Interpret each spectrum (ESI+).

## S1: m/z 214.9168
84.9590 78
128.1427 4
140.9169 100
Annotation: Ion formula C3H2Cl2N2O3P+; adduct and structure open. tR 3.6 min.

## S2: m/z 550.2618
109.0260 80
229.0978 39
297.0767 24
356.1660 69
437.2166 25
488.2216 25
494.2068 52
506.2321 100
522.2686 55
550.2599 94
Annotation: No confident match or formula. tR 3.8 min.

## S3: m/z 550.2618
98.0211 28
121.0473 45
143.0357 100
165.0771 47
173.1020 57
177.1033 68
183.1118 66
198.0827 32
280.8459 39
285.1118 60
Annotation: No annotation. tR 4.0 min.

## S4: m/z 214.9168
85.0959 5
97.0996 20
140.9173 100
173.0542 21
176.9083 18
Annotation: Ion formula C3H2Cl2N2O3P+; adduct and structure open. tR 4.1 min.

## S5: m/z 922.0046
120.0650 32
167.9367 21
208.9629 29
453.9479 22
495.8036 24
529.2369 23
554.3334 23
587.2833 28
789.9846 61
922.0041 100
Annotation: Unknown. tR 4.8 min.

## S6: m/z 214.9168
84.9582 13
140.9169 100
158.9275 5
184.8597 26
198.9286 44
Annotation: Ion formula C3H2Cl2N2O3P+; adduct and structure open. tR 4.9 min.

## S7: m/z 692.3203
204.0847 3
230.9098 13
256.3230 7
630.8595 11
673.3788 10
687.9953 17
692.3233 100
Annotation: Not annotated. tR 5.7 min.

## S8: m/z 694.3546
64.9765 32
69.0330 33 C4H5O+
141.0522 100
271.1118 62
272.1201 16 C15H15FN3O+
308.1265 17
362.1759 13
649.3411 16
676.3394 56 C39H43FN7O3+ loss of H2O
677.3437 38 C39H44FN7O3+•
Annotation: Level 4: C39H44FN7O4 | [M+H]+. tR 5.9 min.

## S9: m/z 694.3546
141.0526 100 C5H8F3O+
171.0722 23 C8H9F2N2+
183.0600 39 C13H8F+
271.1152 66
308.1213 25
309.1325 13
658.3327 21 C38H43F3N5O2+ loss of 2 H2O
676.3427 44 C38H45F3N5O3+ loss of H2O
677.3514 19 C38H46F3N5O3+•
694.3506 22 precursor
Annotation: Level 4: C38H46F3N5O4 | [M+H]+. tR 6.0 min.

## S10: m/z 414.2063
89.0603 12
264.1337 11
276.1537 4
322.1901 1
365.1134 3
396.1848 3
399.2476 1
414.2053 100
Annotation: Unassigned. tR 6.1 min.

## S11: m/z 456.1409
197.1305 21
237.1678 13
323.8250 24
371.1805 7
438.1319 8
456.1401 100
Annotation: Unassigned. tR 6.1 min.

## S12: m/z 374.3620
81.0716 13
109.1005 15 C8H13+
210.2207 7
240.2322 20
258.2414 19 C15H32NO2+ loss of C7H16O
320.3304 24 C22H42N+ loss of 3 H2O
338.3399 100 C22H44NO+ loss of 2 H2O
339.3439 49
356.3498 21 C22H46NO2+ loss of H2O
374.3616 54 precursor
Annotation: Likely formula C22H47NO3 ([M+H]+, ion C22H48NO3+). tR 6.2 min.

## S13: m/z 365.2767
126.0517 98 C4H9NNaO2+
240.2328 49 C15H30NO+ loss of C4H8NNaO2
262.2144 66 C15H29NNaO+ loss of C4H9NO2
263.2169 23
304.2631 7
307.1139 11
307.2708 96 C17H36N2NaO+ loss of C2H2O2
308.2739 18
321.2936 4
365.2750 100 precursor
Annotation: [M+Na]+ of C19H38N2O3: Lauramidopropyl betaine, CCCCCCCCCCCC(=O)NCCC[N+](C)(C)CC(=O)[O-], or an isomer much like it. Likely class: Carboxylic acids and derivatives. tR 6.2 min.
Possible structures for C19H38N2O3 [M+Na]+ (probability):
Lauramidopropyl betaine, CCCCCCCCCCCC(=O)NCCC[N+](C)(C)CC(=O)[O-] 93%
none of these 7%

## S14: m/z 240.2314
53.0382 15 C4H5+ loss of C11H25NO
55.0551 10 C4H7+ loss of C11H23NO
56.0515 8
57.0700 100 C4H9+ loss of C11H21NO
69.0691 56 C5H9+ loss of C10H21NO
79.0529 48
95.0857 37 C7H11+ loss of C8H19NO
105.0721 11
115.0539 18
156.0760 12
Annotation: Ion formula C15H30NO+; adduct and structure open. tR 6.3 min.

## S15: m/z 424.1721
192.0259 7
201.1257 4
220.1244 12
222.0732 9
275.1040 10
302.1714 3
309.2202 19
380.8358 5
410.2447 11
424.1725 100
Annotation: No annotation. tR 6.4 min.

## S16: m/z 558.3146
86.0956 19 C5H12N+
87.1023 6
104.1073 100 C5H14NO+
375.2534 26 C23H35O4+ loss of C3H15NNaO4P
405.0665 4
499.2464 51
500.2502 12
512.7476 6
517.8423 30
558.3141 72 precursor
Annotation: Likely formula C26H50NO8P ([M+Na]+, ion C26H50NNaO8P+). Likely class: Glycerophospholipids. tR 6.5 min.

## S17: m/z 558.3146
104.1060 100 C5H14NO+
495.2206 10
499.2437 37 C23H41NaO8P+ loss of C3H9N
500.2455 18
519.1421 9
558.3176 60 precursor
Annotation: Likely formula C26H50NO8P ([M+Na]+, ion C26H50NNaO8P+). Likely class: Glycerophospholipids. tR 6.5 min.

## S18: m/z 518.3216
83.0851 7 C6H11+
86.0961 39 C5H12N+
104.1061 100 C5H14NO+
159.1160 4 C12H15+
173.1296 6
184.0721 96 C5H15NO4P+
185.0778 5
377.0056 4
Annotation: Lipid: LPC 18:3 (C26H48NO7P, [M+H]+). The chain is known only by its carbons and double bonds. tR 6.5 min.

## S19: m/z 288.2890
57.0703 69 C4H9+
58.0723 78
68.0499 100
70.0647 24
114.1120 7
131.0329 41
207.0468 21
Annotation: Ion formula C17H38NO2+; adduct and structure open. Likely class: Fatty Acyls. tR 6.7 min.

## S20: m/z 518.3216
56.0487 21 C3H6N+
58.0663 22
71.0703 19
77.0365 35
86.0959 88 C5H12N+
97.0996 32
104.1059 12 C5H14NO+
124.9998 14 C2H6O4P+
184.0728 100 C5H15NO4P+
393.1826 22
Annotation: lysophosphatidylcholine; LPC 18:3; C26H48NO7P; [M+H]+. tR 6.7 min.

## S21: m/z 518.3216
58.9614 31
67.0545 30 C5H7+
72.0803 23 C4H10N+
83.0484 22 C5H7O+
86.0972 22 C5H12N+
104.1073 100 C5H14NO+
124.9987 82 C2H6O4P+
147.1130 27
184.0726 35 C5H15NO4P+
235.0683 27
Annotation: Level 3: LPC 18:3 | C26H48NO7P | [M+H]+. tR 6.7 min.

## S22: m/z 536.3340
104.1060 100 C5H14NO+
175.1084 28
184.0713 61
222.0826 21
393.2295 9
499.1092 10
502.3178 13
518.3217 61 C26H49NO7P+ loss of H2O
519.3289 14
520.3291 10
Annotation: Ion formula C26H51NO8P+; adduct and structure open. This ion alone may not settle the call. tR 6.7 min.

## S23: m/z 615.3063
89.0597 38
122.0539 20
171.0579 25 C4H9F2N2O3+
302.1231 26
333.1675 32
457.1230 22 C25H20F3O5+ loss of C9H22N2
467.2300 21
597.2958 47 C34H40F3N2O4+ loss of H2O
599.2939 21
615.3007 100 precursor
Annotation: C34H42F3N2O5+ fits the precursor and fragments; [M+H]+ of C34H41F3N2O5. Structure not assigned. tR 6.9 min.

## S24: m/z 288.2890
57.0704 100 C4H9+
70.0643 58
72.0883 36
88.1000 5
102.0900 9
137.0285 5
182.9235 5
271.0495 6
Annotation: Ion formula C17H38NO2+; adduct and structure open. Likely class: Fatty Acyls. tR 6.9 min.

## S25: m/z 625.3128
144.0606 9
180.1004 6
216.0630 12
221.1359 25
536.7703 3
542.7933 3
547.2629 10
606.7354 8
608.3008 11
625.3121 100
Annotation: Unknown. tR 7.0 min.

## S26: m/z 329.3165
268.2637 100 C17H34NO+ loss of C2H7NO
269.2665 50
282.8870 4
Annotation: Ion formula C19H41N2O2+; adduct and structure open. tR 7.7 min.
Possible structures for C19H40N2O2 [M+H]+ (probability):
N,N-dimethyl-3-(tetradecanoylamino)propan-1-amine oxide, CCCCCCCCCCCCCC(=O)NCCC[N+](C)(C)[O-] 28%
N-[2-(2-hydroxyethylamino)ethyl]pentadecanamide, CCCCCCCCCCCCCCC(=O)NCCNCCO 4%
6-(2-hydroxyethylamino)-N-undecylhexanamide, CCCCCCCCCCCNC(=O)CCCCCNCCO 3%
none of these 65%

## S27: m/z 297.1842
60.0455 13
85.0283 100 C4H5O2+
93.0704 24 C7H9+
221.2235 27
223.1093 14
237.1628 68 C18H21+ loss of C2H4O2
238.1688 20
241.9457 17
254.8350 29
279.1750 58 C20H23O+ loss of H2O
Annotation: Ion formula C20H25O2+; adduct and structure open. tR 7.7 min.

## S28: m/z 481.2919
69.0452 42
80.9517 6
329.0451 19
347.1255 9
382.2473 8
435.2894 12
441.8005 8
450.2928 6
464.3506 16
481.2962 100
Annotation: No annotation. tR 7.7 min.

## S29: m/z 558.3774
57.0692 7 C4H9+
69.0695 31 C5H9+
72.0807 100 C4H10N+
73.0829 8
80.0571 10
81.0703 7 C6H9+
109.0985 6
118.0856 67 C5H12NO2+
121.0642 6 C8H9O+
224.1490 9 C9H22NO5+
Annotation: Ion formula C33H52NO6+; adduct and structure open. tR 8.0 min.

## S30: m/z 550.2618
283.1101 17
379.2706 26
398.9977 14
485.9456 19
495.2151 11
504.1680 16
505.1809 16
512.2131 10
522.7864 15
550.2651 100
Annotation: Not annotated. tR 8.0 min.

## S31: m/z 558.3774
55.0544 19 C4H7+
69.0699 38 C5H9+
72.0803 100 C4H10N+
73.0858 10
83.0848 16 C6H11+
117.0684 11
118.0856 18 C5H12NO2+
119.0885 8
155.0840 14
181.1003 12 C14H13+
Annotation: Ion formula C33H52NO6+; adduct and structure open. tR 8.0 min.

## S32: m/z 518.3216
60.0804 11 C3H10N+
104.1059 100 C5H14NO+
105.1104 17
106.0496 14 C3H8NO3+
109.1019 13 C8H13+
131.0651 17
169.0855 13 C9H13O3+
184.0718 60 C9H12O4+•
251.1620 20
321.1324 25
Annotation: lysophosphatidylcholine; LPC 18:3; C26H48NO7P; [M+H]+. Double-bond position and branching are not determined. tR 8.1 min.

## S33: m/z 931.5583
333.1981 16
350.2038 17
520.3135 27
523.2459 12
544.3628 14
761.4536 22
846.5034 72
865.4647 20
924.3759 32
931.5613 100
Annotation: No confident match or formula. tR 8.5 min.

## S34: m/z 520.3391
59.0484 5
60.0811 9
86.0967 36 C5H12N+
125.0000 8 C2H6O4P+
184.0728 100 C5H15NO4P+
185.0774 12
Annotation: Tentative: LPC 18:2 (C26H50NO7P, [M+H]+). Compound class: lysophosphatidylcholine. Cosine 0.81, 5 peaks. tR 8.5 min.

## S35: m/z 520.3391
57.0318 11
86.0964 26 C5H12N+
104.1057 12
105.1101 9
124.9369 8
126.0014 7
167.9801 9
184.0726 100 C5H15NO4P+
355.7706 8
461.2028 16
Annotation: LPC 18:2, C26H50NO7P, [M+H]+; lysophosphatidylcholine by its class-specific fragments. tR 8.7 min.

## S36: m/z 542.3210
67.0541 6 C5H7+
69.0701 6 C5H9+
86.0964 41 C5H12N+
95.0843 5
104.1068 100 C5H14NO+
105.1099 7
146.9817 49 C2H5NaO4P+
337.2736 11 C21H37O3+
483.2459 23 C23H41NaO7P+ loss of C3H9N
484.2507 9
Annotation: Ion formula C26H50NNaO7P+; adduct and structure open. Likely class: Glycerophospholipids. tR 8.8 min.

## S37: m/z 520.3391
104.1061 89 C5H14NO+
184.0727 100 C5H15NO4P+
207.9982 4
337.2726 9 C21H37O3+ loss of C5H14NO4P
338.2766 4
502.3266 10 C26H49NO6P+ loss of H2O
520.3394 84 precursor
Annotation: LPC 18:2, C26H50NO7P, [M+H]+; lysophosphatidylcholine by its class-specific fragments. tR 8.9 min.

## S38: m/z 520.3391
60.0810 41 C3H10N+
67.0543 17 C5H7+
69.0701 7 C5H9+
81.0695 15 C6H9+
86.0965 100 C5H12N+
98.9843 11 H4O4P+
104.1066 65 C5H14NO+
124.9995 58 C2H6O4P+
166.0594 7
184.0728 23 C5H15NO4P+
Annotation: Ion formula C26H51NO7P+; adduct and structure open. Likely class: Glycerophospholipids. tR 8.9 min.

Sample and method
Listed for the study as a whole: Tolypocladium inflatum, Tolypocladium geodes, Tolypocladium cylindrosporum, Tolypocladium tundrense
Acquired on: 6545 Q-TOF LC/MS
Preparation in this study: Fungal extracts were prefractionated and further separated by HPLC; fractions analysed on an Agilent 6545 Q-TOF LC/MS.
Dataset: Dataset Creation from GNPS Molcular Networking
